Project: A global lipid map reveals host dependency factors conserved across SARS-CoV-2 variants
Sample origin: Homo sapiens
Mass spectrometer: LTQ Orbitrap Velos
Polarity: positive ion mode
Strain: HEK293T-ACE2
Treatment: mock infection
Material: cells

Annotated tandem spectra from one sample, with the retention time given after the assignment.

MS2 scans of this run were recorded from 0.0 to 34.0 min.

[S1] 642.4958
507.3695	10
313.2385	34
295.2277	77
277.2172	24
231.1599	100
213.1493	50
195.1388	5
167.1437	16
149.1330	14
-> Ion C36H68NO8+, likely [M+NH4]+ of C36H64O8; structure open. (p = 0.93). Retention time: 11.4 min.
Peak assignments: 313.2385: C18H33O4+ | 295.2277: C18H31O3+ | 277.2172: C18H29O2+ | 231.1599: C12H23O4+ | 213.1493: C12H21O3+ | 195.1388: C12H19O2+ | 167.1437: C11H19O+ | 149.1330: C11H17+

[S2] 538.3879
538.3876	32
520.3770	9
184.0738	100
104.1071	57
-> LPC 19:0, C27H56NO7P, [M+H]+; lysophosphatidylcholine by its class-specific fragments. Retention time: 10.3 min.
Peak assignments: 538.3876: C27H57NO7P+ (precursor) | 520.3770: C27H55NO6P+ | 184.0738: C5H15NO4P+ | 104.1071: C5H14NO+

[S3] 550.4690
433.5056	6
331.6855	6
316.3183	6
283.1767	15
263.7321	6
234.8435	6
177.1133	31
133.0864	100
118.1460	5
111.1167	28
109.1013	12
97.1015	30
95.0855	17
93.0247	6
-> Ion C30H64NO7+, likely [M+NH4]+ of C30H60O7; structure open. (p = 0.95). Retention time: 11.3 min.
Peak assignments: 283.1767: C12H27O7+ | 111.1167: C8H15+ | 109.1013: C8H13+ | 97.1015: C7H13+ | 95.0855: C7H11+
Candidates for C30H60O7 [M+NH4]+, with the chance of each: CCCCCCCCC=CCCCCCCCCOCCOCCOCCOCCOCCOCCO, p=0.48 | not listed, p=0.52

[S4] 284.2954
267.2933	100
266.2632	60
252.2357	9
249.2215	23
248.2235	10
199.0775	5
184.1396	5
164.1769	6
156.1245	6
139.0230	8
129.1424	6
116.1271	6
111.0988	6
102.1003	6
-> The ion is C18H38NO+. (p = 0.92). Retention time: 11.6 min.

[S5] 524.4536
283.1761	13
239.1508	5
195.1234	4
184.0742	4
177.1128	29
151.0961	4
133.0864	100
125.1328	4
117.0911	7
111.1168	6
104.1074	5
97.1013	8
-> Ion C28H62NO7+, likely [M+NH4]+ of C28H58O7; structure open. (p = 0.98). Retention time: 11.0 min.
Peak assignments: 283.1761: C12H27O7+ | 195.1234: C8H19O5+ | 151.0961: C6H15O4+ | 125.1328: C9H17+ | 117.0911: C6H13O2+ | 111.1168: C8H15+ | 97.1013: C7H13+
Candidates for C28H58O7 [M+NH4]+, with the chance of each: CCCCCCCCCCCCCCCCOCCOCCOCCOCCOCCOCCO, p=0.47 | not listed, p=0.53

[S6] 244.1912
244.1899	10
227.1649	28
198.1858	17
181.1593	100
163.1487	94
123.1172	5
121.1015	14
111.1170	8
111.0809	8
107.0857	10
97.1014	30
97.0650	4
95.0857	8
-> The ion is C13H26NO3+. (p = 1.00). Retention time: 10.6 min.
Peak assignments: 244.1899: C13H26NO3+ (precursor) | 227.1649: C13H23O3+ | 198.1858: C12H24NO+ | 181.1593: C12H21O+ | 163.1487: C12H19+ | 123.1172: C9H15+ | 121.1015: C9H13+ | 111.1170: C8H15+ | 111.0809: C7H11O+ | 107.0857: C8H11+ | 97.1014: C7H13+ | 97.0650: C6H9O+ | 95.0857: C7H11+

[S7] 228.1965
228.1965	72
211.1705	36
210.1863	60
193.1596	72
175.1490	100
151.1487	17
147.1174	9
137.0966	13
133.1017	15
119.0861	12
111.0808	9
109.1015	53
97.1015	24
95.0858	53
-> The ion is C13H26NO2+. Likely class: Fatty Acyls. (p = 1.00). Retention time: 9.9 min.
Peak assignments: 228.1965: C13H26NO2+ (precursor) | 211.1705: C13H23O2+ | 210.1863: C13H24NO+ | 193.1596: C13H21O+ | 175.1490: C13H19+ | 151.1487: C11H19+ | 147.1174: C11H15+ | 133.1017: C10H13+ | 119.0861: C9H11+ | 111.0808: C7H11O+ | 109.1015: C8H13+ | 97.1015: C7H13+ | 95.0858: C7H11+

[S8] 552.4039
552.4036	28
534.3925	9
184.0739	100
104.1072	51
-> lysophosphatidylcholine; LPC 20:0; C28H58NO7P; [M+H]+. Branching and the place of the chain on the backbone are not determined. Retention time: 11.5 min.
Peak assignments: 552.4036: C28H59NO7P+ (precursor) | 534.3925: C28H57NO6P+ | 184.0739: C5H15NO4P+ | 104.1072: C5H14NO+
